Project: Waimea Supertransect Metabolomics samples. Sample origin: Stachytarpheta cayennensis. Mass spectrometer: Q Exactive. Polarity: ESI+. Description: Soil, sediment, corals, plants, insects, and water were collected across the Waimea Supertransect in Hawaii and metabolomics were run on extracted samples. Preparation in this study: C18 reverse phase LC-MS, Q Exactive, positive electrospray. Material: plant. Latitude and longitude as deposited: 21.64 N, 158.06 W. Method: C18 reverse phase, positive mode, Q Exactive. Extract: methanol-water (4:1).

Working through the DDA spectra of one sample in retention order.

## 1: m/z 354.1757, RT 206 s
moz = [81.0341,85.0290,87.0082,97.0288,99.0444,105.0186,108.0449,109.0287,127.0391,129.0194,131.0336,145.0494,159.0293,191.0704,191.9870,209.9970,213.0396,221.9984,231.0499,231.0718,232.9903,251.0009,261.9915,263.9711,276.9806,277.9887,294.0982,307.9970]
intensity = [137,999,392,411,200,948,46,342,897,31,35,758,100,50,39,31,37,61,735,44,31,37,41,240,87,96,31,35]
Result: C14H28NO9+; most likely C14H24O9 as [M+NH4]+. No structure assigned. Class: Fatty Acyls.
Ranked candidates for C14H24O9 [M+NH4]+: CC(C)CCOC1OC(COC(=O)CC(=O)O)C(O)C(O)C1O (in silico) (7%); CCCCCOC1OC(COC(=O)CC(=O)O)C(O)C(O)C1O (in silico) (5%); something else (88%)

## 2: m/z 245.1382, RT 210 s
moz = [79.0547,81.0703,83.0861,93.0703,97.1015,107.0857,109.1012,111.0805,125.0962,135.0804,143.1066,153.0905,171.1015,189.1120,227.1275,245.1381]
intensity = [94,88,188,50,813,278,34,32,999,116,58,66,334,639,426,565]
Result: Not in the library, but it fragments like Diethyl 2-methyl-3-oxosuccinate (CCOC(=O)C(=O)C(C)C(=O)OCC) offset by +42.0470 = +C3H6. So [M+H]+ of C12H20O5. The link is tentative.

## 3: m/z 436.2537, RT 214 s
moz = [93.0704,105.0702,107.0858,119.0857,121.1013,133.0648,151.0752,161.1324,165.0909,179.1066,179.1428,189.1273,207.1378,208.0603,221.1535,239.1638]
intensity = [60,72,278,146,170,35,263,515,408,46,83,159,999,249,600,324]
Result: The ion is C20H38NO9+.

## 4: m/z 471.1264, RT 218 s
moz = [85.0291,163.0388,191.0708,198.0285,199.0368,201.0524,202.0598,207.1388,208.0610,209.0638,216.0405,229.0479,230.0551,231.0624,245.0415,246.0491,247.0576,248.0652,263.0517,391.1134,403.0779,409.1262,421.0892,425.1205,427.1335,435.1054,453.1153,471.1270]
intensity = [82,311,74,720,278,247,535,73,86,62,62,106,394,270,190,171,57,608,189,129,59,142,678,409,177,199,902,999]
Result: C22H24NaO10+; most likely C22H24O10 as [M+Na]+. No structure assigned.

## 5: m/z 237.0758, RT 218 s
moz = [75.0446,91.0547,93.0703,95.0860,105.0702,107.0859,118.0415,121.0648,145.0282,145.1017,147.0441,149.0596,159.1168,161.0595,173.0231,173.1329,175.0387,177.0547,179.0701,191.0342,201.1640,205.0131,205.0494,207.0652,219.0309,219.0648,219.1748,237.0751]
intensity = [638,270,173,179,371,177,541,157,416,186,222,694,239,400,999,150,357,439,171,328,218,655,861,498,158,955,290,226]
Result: The ion is C12H13O5+.

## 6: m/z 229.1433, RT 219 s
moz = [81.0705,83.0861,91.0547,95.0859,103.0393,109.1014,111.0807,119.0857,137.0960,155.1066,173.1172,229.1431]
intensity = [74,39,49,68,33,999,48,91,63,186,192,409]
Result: C12H21O4+; most likely C12H20O4 as [M+H]+. No structure assigned.

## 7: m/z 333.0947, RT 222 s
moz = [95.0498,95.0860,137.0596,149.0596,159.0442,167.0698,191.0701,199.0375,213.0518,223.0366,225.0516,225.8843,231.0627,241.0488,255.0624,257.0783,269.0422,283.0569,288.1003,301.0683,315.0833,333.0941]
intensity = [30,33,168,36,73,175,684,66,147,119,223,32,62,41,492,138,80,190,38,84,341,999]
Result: C15H18NaO7+; most likely C15H18O7 as [M+Na]+. No structure assigned.

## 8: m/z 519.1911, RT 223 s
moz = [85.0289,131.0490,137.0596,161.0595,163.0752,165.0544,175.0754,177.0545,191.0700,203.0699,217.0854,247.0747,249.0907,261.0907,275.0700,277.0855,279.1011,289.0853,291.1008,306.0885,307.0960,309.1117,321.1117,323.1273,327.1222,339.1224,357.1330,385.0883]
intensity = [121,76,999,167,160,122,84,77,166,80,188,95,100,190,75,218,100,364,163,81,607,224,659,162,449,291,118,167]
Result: Ion C22H25F2N8O5+; neutral C22H24F2N8O5, RDBE 14; structure open.

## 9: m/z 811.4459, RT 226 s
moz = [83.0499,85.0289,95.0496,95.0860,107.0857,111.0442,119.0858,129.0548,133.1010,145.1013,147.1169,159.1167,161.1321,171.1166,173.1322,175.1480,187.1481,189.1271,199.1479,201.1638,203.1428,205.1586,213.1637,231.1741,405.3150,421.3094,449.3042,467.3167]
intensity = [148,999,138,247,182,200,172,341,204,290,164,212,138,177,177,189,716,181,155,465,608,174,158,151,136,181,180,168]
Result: C42H67O15+; most likely C42H66O15 as [M+H]+. No structure assigned. Class: Prenol lipids.

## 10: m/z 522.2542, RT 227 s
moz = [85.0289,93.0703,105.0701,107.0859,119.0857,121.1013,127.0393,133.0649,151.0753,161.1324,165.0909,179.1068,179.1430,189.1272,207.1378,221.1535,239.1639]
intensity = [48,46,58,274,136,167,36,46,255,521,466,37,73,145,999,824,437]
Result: C23H40NO12+; most likely C23H36O12 as [M+NH4]+. No structure assigned.

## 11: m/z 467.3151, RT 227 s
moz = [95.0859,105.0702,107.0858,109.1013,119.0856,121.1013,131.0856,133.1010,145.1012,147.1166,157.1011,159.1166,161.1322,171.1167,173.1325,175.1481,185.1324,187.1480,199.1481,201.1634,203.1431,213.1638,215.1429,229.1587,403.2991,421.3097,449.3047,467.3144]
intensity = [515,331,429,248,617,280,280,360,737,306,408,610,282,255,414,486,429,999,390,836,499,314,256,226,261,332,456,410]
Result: The ion is C30H43O4+. Possibly an in-source product of 9.

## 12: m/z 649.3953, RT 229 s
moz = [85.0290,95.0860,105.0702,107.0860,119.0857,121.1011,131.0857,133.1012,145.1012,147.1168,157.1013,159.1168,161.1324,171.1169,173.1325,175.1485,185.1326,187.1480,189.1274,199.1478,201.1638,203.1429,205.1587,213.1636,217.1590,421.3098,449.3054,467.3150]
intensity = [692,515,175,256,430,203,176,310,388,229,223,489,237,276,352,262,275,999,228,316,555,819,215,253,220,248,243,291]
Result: C36H57O10+; most likely C36H56O10 as [M+H]+. No structure assigned.

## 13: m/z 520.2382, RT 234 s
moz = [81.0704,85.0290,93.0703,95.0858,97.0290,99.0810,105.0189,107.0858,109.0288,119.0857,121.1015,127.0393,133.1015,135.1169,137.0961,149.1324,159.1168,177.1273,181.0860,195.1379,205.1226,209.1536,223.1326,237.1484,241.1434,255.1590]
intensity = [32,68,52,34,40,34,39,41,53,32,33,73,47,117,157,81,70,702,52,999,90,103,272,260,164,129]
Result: C23H38NO12+; most likely C23H34O12 as [M+NH4]+. No structure assigned.

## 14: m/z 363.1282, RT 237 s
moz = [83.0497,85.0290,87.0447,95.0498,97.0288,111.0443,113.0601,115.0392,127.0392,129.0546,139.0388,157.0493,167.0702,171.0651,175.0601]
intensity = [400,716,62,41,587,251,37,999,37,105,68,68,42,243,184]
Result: Best ion formula, uncertain: C15H23O10+.

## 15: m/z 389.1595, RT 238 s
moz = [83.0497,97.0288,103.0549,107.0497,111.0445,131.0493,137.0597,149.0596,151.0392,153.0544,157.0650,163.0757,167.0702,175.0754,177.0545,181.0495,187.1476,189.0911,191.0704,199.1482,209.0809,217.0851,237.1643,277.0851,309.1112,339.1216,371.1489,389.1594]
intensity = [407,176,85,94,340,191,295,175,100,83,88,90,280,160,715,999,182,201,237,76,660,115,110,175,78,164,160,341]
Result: The ion is C21H25O7+.

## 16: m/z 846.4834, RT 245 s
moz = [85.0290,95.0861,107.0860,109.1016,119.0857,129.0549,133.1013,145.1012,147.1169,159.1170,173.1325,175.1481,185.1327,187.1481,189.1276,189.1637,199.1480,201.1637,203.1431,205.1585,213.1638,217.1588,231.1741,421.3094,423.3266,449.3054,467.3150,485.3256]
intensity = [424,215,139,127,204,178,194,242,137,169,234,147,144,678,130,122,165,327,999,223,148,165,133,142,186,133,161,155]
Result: C42H72NO16+; most likely C42H68O16 as [M+NH4]+. No structure assigned.

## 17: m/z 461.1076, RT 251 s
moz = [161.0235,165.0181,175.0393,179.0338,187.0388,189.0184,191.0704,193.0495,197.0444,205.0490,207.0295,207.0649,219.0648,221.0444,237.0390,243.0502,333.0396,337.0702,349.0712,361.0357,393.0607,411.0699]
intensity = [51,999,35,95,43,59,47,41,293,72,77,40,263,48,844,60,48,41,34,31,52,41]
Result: The ion is C22H21O11+. This ion alone may not settle the call.

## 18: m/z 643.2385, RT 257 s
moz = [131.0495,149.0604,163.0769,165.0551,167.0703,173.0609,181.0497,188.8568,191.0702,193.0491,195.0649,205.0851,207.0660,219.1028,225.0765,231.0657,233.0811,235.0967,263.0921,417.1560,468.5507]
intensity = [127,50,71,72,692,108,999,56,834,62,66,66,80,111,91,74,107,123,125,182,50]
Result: C33H38O13, [M+H]+: HDPP-syringaresinol or an isomer (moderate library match). COc1cc(C(=O)C(CO)Oc2c(OC)cc(C3OCC4C(c5cc(OC)c(O)c(OC)c5)OCC34)cc2OC)cc(OC)c1O

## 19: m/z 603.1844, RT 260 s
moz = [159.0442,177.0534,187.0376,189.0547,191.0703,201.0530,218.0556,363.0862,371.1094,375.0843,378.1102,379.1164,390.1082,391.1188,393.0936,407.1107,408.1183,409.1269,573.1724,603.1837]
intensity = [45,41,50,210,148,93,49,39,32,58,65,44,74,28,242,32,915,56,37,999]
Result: C31H32NaO11+; most likely C31H32O11 as [M+Na]+. No structure assigned. Class: 2-arylbenzofuran flavonoids.
Ranked candidates for C31H32O11 [M+Na]+: COc1cc(C(=O)C(CO)Oc2c(OC)cc(C3Oc4c(OC)cc(C=CC=O)cc4C3CO)cc2OC)ccc1O (in silico) (16%); something else (84%)

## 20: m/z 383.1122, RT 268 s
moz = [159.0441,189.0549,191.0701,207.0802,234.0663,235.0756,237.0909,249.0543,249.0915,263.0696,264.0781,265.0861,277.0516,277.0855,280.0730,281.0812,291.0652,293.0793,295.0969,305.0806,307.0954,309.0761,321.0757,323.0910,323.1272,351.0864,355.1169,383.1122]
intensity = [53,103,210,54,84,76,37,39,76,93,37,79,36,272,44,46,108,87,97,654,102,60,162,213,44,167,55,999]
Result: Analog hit: Naphthgeranine F | CC1(CO)OC2=C(C(=O)c3cc(O)cc(O)c3C2=O)c2cc(CO)ccc21 | [M+H]+ | delta +14.0157 | +CH2. Ion C21H19O7+, neutral C21H18O7. The scaffold is a hypothesis.
